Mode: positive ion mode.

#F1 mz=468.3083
88.978 19
104.107 61 C5H14NO+
184.074 100 C5H15NO4P+
202.078 91
312.145 15
366.801 19
464.794 18
468.308 98 C22H47NO7P+ precursor
Annotation: Lipid: LPC 14:0 (C22H46NO7P, [M+H]+). Branching and the place of the chain on the backbone are not determined. RT = 219 s Collision energy 23.

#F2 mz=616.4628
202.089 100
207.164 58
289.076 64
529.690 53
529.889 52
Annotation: Not annotated. RT = 228 s Collision energy 23.

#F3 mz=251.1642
131.085 32 C10H11+
135.081 51 C9H11O+
228.966 14
251.164 100 C15H23O3+ precursor
Annotation: Ion formula C15H23O3+; adduct and structure open. (p = 0.96). RT = 215 s Collision energy 23.

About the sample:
Sample origin: Homo sapiens
Acquired on: Thermo Orbitrap Exploris 240
Sample metadata: strain: HFF-hTERT fibroblasts; treatment: mock infection; material: cultured fibroblast cells; time: 48 hours post infection; infection status: Uninfected; sample source: Primary human fibroblast cells (HFF)
Study: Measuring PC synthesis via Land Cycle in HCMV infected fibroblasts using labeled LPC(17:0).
